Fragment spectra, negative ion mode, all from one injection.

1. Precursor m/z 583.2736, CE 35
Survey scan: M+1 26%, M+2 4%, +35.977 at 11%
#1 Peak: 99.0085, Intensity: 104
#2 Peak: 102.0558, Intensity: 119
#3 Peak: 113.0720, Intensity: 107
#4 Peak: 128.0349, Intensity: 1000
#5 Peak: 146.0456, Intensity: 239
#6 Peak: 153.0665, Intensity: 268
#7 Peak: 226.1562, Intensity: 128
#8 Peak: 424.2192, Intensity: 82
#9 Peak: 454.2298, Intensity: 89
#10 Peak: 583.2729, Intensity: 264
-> Ion C25H39N6O10-, likely [M-H]- of C25H40N6O10; structure open. Class: Polypeptides. Observed at 313 s.
Peak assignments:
  99.0085 C4H3O3-
  102.0558 C4H8NO2-
  113.0720 C5H9N2O-
  128.0349 C5H6NO3-
  146.0456 C5H8NO4-
  153.0665 C7H9N2O2-
  226.1562 C11H20N3O2-
  424.2192 C19H30N5O6-
  454.2298 C20H32N5O7-
  583.2729 precursor

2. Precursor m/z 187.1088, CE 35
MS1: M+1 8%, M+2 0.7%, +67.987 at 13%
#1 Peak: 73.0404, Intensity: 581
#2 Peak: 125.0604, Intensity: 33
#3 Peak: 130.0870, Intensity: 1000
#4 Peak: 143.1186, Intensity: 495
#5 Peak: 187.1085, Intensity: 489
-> Ion formula C8H15N2O3-; adduct and structure open. Class: Carboxylic acids and derivatives. Observed at 285 s.
Peak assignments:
  73.0404 C2H5N2O-
  130.0870 C6H12NO2- (C2H3NO lost)
  143.1186 C7H15N2O- (CO2 lost)
  187.1085 precursor

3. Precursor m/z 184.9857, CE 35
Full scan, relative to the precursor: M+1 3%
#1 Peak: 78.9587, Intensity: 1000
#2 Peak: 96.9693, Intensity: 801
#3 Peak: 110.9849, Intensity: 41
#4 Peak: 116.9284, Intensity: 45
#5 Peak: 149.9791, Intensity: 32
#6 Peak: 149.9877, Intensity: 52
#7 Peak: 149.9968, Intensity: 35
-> Ion C3H6O7P-, likely [M-H]- of C3H7O7P; structure open. Observed at 100 s.
Peak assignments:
  78.9587 O3P-
  96.9693 H2O4P- (C3H4O3 lost)
  110.9849 CH4O4P- (C2H2O3 lost)
Ranked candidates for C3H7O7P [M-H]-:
  2-phosphoglyceric acid, O=C(O)C(CO)OP(=O)(O)O: 0.33
  3-phosphoglyceric acid, O=C(O)C(O)COP(=O)(O)O: 0.30
  phosphono 2,3-dihydroxypropanoate, O=C(OP(=O)(O)O)C(O)CO: 0.04
  not listed: 0.33

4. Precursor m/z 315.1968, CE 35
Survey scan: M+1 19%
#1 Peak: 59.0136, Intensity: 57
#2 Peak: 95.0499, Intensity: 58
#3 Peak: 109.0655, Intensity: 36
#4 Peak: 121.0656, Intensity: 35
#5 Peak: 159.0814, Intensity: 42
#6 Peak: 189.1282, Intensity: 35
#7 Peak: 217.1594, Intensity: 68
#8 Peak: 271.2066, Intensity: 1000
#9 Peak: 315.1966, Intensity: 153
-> Ion formula C20H27O3-; adduct and structure open. Observed at 563 s.
Peak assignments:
  59.0136 C2H3O2-
  95.0499 C6H7O-
  159.0814 C11H11O-
  217.1594 C15H21O- (C5H6O2 lost)
  271.2066 C19H27O- (CO2 lost)
  315.1966 precursor

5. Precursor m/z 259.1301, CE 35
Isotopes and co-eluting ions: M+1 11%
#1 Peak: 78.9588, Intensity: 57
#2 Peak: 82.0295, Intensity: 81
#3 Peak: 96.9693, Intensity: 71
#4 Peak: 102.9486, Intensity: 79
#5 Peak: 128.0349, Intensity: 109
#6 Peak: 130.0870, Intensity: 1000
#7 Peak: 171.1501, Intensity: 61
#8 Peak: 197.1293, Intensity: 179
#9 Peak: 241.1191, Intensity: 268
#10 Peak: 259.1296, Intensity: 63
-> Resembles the [M-H]- spectrum of 2-(3-carboxypropanoylamino)-3-methylpentanoic acid (CCC(C)C(N=C(O)CCC(=O)O)C(=O)O, m/z 230.1034); the precursor differs by +CH3N. That gives C11H20N2O5 ([M-H]-). The link is tentative. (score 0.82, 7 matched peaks). Observed at 291 s.
Peak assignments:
  82.0295 C4H4NO-
  128.0349 C5H6NO3-
  130.0870 C6H12NO2-
  171.1501 C9H19N2O- (C2O4 lost)
  197.1293 C10H17N2O2- (CH2O3 lost)
  241.1191 C11H17N2O4- (H2O lost)
  259.1296 precursor

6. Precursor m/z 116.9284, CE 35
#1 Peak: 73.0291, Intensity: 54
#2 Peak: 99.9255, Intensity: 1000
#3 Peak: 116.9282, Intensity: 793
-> Unknown. Observed at 452 s.

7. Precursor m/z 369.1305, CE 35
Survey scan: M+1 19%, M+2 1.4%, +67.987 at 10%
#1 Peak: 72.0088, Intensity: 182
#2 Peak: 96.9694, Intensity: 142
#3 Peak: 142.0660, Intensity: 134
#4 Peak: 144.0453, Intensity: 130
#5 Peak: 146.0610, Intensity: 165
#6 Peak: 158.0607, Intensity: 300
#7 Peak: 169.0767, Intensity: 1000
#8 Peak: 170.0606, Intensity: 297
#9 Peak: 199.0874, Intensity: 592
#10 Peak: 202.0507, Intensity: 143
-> Formula only (level 4): C16H22N2O8, [M-H]-. Observed at 249 s.
Peak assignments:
  72.0088 C2H2NO2-
  142.0660 C10H8N-
  144.0453 C9H6NO-
  146.0610 C9H8NO-
  158.0607 C10H8NO-
  169.0767 C11H9N2-
  170.0606 C11H8NO-
  199.0874 C12H11N2O-
  202.0507 C11H8NO3-

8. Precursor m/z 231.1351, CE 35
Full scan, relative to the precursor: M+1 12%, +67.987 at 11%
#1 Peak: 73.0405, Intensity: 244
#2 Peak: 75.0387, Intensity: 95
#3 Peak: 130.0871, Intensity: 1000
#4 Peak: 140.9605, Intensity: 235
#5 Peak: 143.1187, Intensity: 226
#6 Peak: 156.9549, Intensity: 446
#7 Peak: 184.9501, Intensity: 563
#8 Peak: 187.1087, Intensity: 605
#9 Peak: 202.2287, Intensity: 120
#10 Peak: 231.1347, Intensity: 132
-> Ion C10H19N2O4-, likely [M-H]- of C10H20N2O4; structure open. Class: Carboxylic acids and derivatives. Observed at 288 s.
Peak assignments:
  73.0405 C2H5N2O-
  130.0871 C6H12NO2-
  143.1187 C7H15N2O- (C3H4O3 lost)
  187.1087 C8H15N2O3- (C2H4O lost)
  231.1347 precursor
Ranked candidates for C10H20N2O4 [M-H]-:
  Threonylleucine, CC(C)CC(NC(=O)C(N)C(C)O)C(=O)O: 0.18
  Thr-Ile, CCC(C)C(NC(=O)C(N)C(C)O)C(=O)O: 0.16
  not listed: 0.66

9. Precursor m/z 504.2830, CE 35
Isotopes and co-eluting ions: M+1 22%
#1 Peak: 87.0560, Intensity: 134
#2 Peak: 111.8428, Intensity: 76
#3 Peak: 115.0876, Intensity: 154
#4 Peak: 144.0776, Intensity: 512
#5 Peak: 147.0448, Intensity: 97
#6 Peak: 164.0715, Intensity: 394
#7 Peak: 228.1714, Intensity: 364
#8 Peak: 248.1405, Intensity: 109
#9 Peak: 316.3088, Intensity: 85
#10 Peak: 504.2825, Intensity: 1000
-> Ion C25H38N5O6-, likely [M-H]- of C25H39N5O6; structure open. Class: Polypeptides. Observed at 478 s.
Peak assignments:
  87.0560 C3H7N2O-
  115.0876 C5H11N2O-
  144.0776 C5H10N3O2-
  147.0448 C9H7O2-
  164.0715 C9H10NO2-
  228.1714 C11H22N3O2-
  248.1405 C13H18N3O2-
  504.2825 precursor

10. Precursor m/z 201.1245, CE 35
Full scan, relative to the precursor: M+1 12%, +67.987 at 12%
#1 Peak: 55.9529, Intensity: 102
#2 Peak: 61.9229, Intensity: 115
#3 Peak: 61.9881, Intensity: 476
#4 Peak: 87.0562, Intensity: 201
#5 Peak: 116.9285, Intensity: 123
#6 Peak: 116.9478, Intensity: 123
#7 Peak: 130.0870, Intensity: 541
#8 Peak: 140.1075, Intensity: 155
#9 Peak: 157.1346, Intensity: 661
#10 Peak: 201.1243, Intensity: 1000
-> Ion formula C9H17N2O3-; adduct and structure open. Class: Carboxylic acids and derivatives. Observed at 279 s.
Peak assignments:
  87.0562 C3H7N2O-
  130.0870 C6H12NO2- (C3H5NO lost)
  140.1075 C8H14NO- (CH3NO2 lost)
  157.1346 C8H17N2O- (CO2 lost)
  201.1243 precursor

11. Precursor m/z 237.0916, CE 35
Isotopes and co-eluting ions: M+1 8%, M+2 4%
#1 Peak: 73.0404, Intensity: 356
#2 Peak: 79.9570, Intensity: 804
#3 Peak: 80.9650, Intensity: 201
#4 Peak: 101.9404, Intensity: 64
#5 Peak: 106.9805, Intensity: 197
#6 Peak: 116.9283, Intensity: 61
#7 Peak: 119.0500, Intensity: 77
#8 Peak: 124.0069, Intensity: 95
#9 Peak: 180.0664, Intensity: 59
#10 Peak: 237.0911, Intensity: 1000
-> Ion C8H17N2O4S-, likely [M-H]- of C8H18N2O4S; structure open. Class: Carboxylic acids and derivatives. Observed at 232 s.
Peak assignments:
  73.0404 C2H5N2O-
  80.9650 HO3S-
  106.9805 C2H3O3S-
  119.0500 C8H7O-
  124.0069 C2H6NO3S-
  237.0911 precursor

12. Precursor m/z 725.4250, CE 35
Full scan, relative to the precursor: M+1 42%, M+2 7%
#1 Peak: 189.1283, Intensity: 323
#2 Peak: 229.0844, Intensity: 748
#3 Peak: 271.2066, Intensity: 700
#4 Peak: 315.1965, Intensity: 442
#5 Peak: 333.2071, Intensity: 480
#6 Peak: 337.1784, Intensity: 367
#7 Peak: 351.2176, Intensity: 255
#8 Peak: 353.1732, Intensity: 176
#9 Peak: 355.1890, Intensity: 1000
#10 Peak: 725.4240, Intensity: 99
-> Ion formula C40H62NaO10-; adduct and structure open. Another ion of the same compound would help confirm this. Observed at 563 s.
Peak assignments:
  189.1283 C13H17O-
  229.0844 C12H14NaO3-
  271.2066 C19H27O-
  315.1965 C20H27O3-
  333.2071 C20H29O4-
  337.1784 C20H26NaO3-
  351.2176 C20H31O5-
  353.1732 C20H26NaO4-
  355.1890 C20H28NaO4-
  725.4240 precursor

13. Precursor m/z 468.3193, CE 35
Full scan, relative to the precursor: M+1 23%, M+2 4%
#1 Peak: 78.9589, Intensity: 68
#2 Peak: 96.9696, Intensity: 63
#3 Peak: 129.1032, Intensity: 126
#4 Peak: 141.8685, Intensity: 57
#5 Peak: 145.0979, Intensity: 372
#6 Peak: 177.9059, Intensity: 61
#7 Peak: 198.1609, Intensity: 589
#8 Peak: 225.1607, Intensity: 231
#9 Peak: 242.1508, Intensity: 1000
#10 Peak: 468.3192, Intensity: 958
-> Ion formula C23H42N5O5-; adduct and structure open. Class: Polypeptides. Observed at 332 s.
Peak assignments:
  129.1032 C6H13N2O-
  145.0979 C6H13N2O2-
  198.1609 C10H20N3O-
  225.1607 C12H21N2O2-
  242.1508 C11H20N3O3-
  468.3192 precursor

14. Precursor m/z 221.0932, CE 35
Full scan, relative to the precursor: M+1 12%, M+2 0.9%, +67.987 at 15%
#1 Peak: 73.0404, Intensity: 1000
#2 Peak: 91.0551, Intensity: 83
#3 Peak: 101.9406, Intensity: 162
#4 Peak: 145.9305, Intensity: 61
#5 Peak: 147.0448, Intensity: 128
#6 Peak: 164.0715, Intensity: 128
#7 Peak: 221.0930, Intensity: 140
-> Ion formula C11H13N2O3-; adduct and structure open. Class: Carboxylic acids and derivatives. Observed at 316 s.
Peak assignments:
  73.0404 C2H5N2O-
  91.0551 C7H7-
  147.0448 C9H7O2- (C2H6N2O lost)
  164.0715 C9H10NO2- (C2H3NO lost)
  221.0930 precursor

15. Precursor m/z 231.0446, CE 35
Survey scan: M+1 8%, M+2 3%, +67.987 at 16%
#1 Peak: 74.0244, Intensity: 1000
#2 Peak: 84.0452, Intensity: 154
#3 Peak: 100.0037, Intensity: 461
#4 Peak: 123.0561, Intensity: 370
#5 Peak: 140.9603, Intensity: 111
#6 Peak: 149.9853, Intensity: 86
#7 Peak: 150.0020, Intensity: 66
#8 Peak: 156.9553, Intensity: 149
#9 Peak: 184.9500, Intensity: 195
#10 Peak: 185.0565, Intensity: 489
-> Ion C8H11N2O4S-, likely [M-H]- of C8H12N2O4S; structure open. Class: Carboxylic acids and derivatives. Observed at 251 s.
Peak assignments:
  74.0244 C2H4NO2-
  84.0452 C4H6NO-
  100.0037 C3H2NO3-
  123.0561 C6H7N2O-
  150.0020 C7H4NOS- (CH7NO3 lost)
  185.0565 C7H9N2O4- (CH2S lost)
Ranked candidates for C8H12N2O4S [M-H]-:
  2-[(3-acetyl-1,3-thiazolidine-4-carbonyl)amino]acetic acid, CC(=O)N1CSCC1C(=O)NCC(=O)O: 0.47
  O=C(O)CNC(=O)CC(=O)C1CSCN1 (in silico): 0.05
  not listed: 0.48

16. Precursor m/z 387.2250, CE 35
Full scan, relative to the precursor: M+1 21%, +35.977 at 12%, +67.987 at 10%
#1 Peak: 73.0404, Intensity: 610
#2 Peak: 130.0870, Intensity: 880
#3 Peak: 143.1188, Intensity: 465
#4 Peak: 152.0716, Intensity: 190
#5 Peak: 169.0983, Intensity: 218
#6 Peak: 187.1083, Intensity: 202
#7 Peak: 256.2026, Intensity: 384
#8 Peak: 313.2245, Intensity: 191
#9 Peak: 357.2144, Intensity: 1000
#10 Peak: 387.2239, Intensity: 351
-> Ion C17H31N4O6-, likely [M-H]- of C17H32N4O6; structure open. Class: Polypeptides. Observed at 472 s.
Peak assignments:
  73.0404 C2H5N2O-
  130.0870 C6H12NO2-
  143.1188 C7H15N2O-
  152.0716 C8H10NO2-
  169.0983 C8H13N2O2-
  187.1083 C8H15N2O3-
  256.2026 C13H26N3O2-
  313.2245 C15H29N4O3- (C2H2O3 lost)
  357.2144 C16H29N4O5- (CH2O lost)
  387.2239 precursor

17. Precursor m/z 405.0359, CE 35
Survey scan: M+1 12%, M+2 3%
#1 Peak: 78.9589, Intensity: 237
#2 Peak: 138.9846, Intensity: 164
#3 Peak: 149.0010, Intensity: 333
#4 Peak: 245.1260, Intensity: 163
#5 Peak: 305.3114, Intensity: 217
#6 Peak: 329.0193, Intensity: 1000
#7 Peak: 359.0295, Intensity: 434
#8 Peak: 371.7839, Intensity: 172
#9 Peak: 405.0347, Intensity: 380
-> The ion is best explained as C11H19O12P2-. Observed at 272 s.
Peak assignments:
  78.9589 O3P-
  149.0010 C4H6O4P-
  329.0193 C9H15O9P2- (C2H4O3 lost)
  359.0295 C10H17O10P2- (CH2O2 lost)
  405.0347 precursor

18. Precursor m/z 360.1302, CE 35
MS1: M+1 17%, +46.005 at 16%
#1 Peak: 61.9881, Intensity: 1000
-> Ion formula C15H22NO9-; adduct and structure open. Observed at 492 s.

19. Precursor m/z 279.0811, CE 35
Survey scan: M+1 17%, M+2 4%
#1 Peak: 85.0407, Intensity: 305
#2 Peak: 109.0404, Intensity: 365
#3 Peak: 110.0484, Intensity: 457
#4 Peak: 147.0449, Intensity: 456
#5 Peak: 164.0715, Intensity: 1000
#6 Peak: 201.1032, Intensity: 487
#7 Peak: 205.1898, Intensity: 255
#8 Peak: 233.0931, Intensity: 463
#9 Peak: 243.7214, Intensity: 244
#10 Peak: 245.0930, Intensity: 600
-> Ion C13H15N2O3S-; neutral C13H16N2O3S, RDBE 7; structure open. Observed at 451 s.
Peak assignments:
  85.0407 C3H5N2O-
  109.0404 C5H5N2O-
  110.0484 C5H6N2O-•
  147.0449 C9H7O2-
  164.0715 C9H10NO2-
  201.1032 C12H13N2O- (CH2O2S lost)
  233.0931 C12H13N2O3- (CH2S lost)
  245.0930 C13H13N2O3- (H2S lost)

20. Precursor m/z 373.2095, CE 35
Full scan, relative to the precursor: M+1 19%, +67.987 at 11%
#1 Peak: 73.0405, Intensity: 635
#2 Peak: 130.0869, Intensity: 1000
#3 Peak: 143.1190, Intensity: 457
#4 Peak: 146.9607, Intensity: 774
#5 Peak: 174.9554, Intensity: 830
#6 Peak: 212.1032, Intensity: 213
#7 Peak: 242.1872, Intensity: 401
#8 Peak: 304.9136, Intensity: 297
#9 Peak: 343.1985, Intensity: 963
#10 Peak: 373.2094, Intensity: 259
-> Ion C16H29N4O6-, likely [M-H]- of C16H30N4O6; structure open. Observed at 435 s.
Peak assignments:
  73.0405 C2H5N2O-
  130.0869 C6H12NO2-
  143.1190 C7H15N2O-
  212.1032 C9H14N3O3-
  242.1872 C12H24N3O2-
  343.1985 C15H27N4O5- (CH2O lost)
  373.2094 precursor

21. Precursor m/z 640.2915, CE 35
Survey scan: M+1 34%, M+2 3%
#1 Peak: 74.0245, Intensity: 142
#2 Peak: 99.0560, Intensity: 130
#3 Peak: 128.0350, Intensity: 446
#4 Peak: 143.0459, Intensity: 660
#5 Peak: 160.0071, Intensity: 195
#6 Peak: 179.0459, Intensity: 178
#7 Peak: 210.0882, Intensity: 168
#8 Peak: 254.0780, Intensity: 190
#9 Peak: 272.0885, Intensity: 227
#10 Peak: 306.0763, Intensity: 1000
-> Ion C30H46N3O10S-, likely [M-H]- of C30H47N3O10S; structure open. Class: Carboxylic acids and derivatives. Observed at 544 s.
Peak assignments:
  74.0245 C2H4NO2-
  99.0560 C4H7N2O-
  128.0350 C5H6NO3-
  143.0459 C5H7N2O3-
  160.0071 C5H6NO3S-
  179.0459 C8H7N2O3-
  210.0882 C9H12N3O3-
  254.0780 C10H12N3O5-
  272.0885 C10H14N3O6-

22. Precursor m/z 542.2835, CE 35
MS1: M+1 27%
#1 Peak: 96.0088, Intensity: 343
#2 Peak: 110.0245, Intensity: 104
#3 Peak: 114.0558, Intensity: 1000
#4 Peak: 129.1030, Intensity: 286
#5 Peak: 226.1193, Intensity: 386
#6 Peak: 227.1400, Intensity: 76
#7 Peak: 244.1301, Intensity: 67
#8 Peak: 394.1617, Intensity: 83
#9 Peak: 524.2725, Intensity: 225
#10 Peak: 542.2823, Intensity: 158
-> Ion C24H40N5O9-, likely [M-H]- of C24H41N5O9; structure open. Class: Polypeptides. Observed at 451 s.
Peak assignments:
  96.0088 C4H2NO2-
  110.0245 C5H4NO2-
  114.0558 C5H8NO2-
  129.1030 C6H13N2O-
  226.1193 C10H16N3O3-
  227.1400 C11H19N2O3-
  244.1301 C10H18N3O4-
  394.1617 C18H24N3O7-
  524.2725 C24H38N5O8- (H2O lost)
  542.2823 precursor

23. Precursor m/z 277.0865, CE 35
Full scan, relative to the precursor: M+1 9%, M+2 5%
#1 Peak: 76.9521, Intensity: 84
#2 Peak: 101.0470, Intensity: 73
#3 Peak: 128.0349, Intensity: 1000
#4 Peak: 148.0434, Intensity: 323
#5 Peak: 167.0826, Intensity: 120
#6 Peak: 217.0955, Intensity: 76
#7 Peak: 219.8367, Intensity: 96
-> Ion formula C10H17N2O5S-; adduct and structure open. Class: Carboxylic acids and derivatives. Observed at 261 s.
Peak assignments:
  128.0349 C5H6NO3-
  148.0434 C5H10NO2S-
  167.0826 C8H11N2O2-

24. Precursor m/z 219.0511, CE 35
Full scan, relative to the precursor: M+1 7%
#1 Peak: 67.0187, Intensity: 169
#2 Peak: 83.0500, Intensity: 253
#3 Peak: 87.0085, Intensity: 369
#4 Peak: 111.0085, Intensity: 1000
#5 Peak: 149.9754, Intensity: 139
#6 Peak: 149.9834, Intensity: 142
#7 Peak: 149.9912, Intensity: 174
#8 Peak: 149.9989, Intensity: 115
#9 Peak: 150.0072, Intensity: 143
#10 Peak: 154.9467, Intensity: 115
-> Ion C8H11O7-, likely [M-H]- of C8H12O7; structure open. Observed at 336 s.
Peak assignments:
  67.0187 C4H3O-
  83.0500 C5H7O-
  87.0085 C3H3O3-
  111.0085 C5H3O3-
Ranked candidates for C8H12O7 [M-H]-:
  Citronensauredimethylester, COC(=O)CC(O)(CC(=O)OC)C(=O)O: 0.16
  2-(2-ethoxy-2-oxoethyl)-2-hydroxybutanedioic acid, CCOC(=O)CC(O)(CC(=O)O)C(=O)O: 0.12
  not listed: 0.72

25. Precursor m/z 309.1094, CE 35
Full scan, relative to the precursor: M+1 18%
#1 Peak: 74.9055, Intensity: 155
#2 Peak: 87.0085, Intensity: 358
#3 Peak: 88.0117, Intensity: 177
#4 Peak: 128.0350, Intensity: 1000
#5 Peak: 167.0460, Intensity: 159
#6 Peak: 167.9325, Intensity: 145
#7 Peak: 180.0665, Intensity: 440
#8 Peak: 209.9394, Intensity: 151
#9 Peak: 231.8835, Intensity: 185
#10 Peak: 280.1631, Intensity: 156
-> Ion formula C14H17N2O6-; adduct and structure open. Class: Carboxylic acids and derivatives. Observed at 288 s.
Peak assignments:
  87.0085 C3H3O3-
  128.0350 C5H6NO3-
  167.0460 C7H7N2O3-
  180.0665 C9H10NO3-

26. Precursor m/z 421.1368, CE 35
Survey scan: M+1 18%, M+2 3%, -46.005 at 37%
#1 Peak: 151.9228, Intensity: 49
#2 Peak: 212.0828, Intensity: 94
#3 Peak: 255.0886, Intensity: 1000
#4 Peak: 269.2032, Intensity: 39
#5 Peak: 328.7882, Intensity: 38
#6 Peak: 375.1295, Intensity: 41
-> Ion formula C18H21N4O8-; adduct and structure open. Class: Pteridines and derivatives. Observed at 434 s.
Peak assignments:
  212.0828 C12H10N3O-
  255.0886 C13H11N4O2-
  375.1295 C17H19N4O6- (CH2O2 lost)

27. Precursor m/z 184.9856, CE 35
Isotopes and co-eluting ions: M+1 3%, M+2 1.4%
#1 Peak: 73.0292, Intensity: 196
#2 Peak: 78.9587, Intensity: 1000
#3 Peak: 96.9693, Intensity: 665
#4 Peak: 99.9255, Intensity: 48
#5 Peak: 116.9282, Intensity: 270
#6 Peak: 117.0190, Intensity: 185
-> Ion C3H6O7P-, likely [M-H]- of C3H7O7P; structure open. Observed at 131 s.
Peak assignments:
  73.0292 C3H5O2-
  78.9587 O3P-
  96.9693 H2O4P- (C3H4O3 lost)
Ranked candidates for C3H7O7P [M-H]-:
  2-phosphoglyceric acid, O=C(O)C(CO)OP(=O)(O)O: 0.34
  3-phosphoglyceric acid, O=C(O)C(O)COP(=O)(O)O: 0.30
  phosphono 2,3-dihydroxypropanoate, O=C(OP(=O)(O)O)C(O)CO: 0.04
  not listed: 0.32

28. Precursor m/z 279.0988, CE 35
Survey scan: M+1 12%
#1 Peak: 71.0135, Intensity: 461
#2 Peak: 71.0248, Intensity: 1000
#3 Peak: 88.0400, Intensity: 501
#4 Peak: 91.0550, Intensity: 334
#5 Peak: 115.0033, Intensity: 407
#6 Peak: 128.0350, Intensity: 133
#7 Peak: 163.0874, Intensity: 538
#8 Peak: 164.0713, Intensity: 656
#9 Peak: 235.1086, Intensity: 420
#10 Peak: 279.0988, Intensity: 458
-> Ion formula C13H15N2O5-; adduct and structure open. Class: Carboxylic acids and derivatives. Observed at 257 s.
Peak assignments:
  71.0135 C3H3O2-
  71.0248 C2H3N2O-
  88.0400 C3H6NO2-
  91.0550 C7H7-
  115.0033 C4H3O4-
  128.0350 C5H6NO3-
  163.0874 C9H11N2O-
  164.0713 C9H10NO2-
  235.1086 C12H15N2O3- (CO2 lost)
  279.0988 precursor

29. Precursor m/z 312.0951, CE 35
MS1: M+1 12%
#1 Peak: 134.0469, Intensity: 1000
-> Ion formula C11H14N5O6-; adduct and structure open. Observed at 225 s.
Peak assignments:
  134.0469 C5H4N5-
Ranked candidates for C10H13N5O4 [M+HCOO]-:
  Adenosine, Nc1ncnc2c1ncn2C1OC(CO)C(O)C1O: 0.30
  2-(hydroxymethyl)-5-(2-imino-1H-purin-9-yl)oxolane-3,4-diol, N=c1nc2c(c[nH]1)ncn2C1OC(CO)C(O)C1O: 0.05
  not listed: 0.65

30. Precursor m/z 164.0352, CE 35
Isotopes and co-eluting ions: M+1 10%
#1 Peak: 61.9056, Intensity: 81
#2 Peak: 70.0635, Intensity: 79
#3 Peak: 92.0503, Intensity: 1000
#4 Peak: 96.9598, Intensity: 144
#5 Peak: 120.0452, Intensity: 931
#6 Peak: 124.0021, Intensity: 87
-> Ion C8H6NO3-, likely [M-H]- of C8H7NO3; structure open. Observed at 471 s.
Peak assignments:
  92.0503 C6H6N- (C2O3 lost)
  120.0452 C7H6NO- (CO2 lost)

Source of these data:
Organism: Homo sapiens
Instrument: Thermo Fusion Tribrid Orbitrap
Preparation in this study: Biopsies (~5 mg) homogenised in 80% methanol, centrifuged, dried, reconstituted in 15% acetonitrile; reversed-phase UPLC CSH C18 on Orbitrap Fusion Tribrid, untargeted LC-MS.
Sample: clinical group: ulcerative colitis; treatment: after FMT-AID; material: colon biopsy; chromatography: Reversed phase; ACQUITY UPLC CSH C18 (100 x 1 mm, 1.7 um); factor: Post-FMT
Study: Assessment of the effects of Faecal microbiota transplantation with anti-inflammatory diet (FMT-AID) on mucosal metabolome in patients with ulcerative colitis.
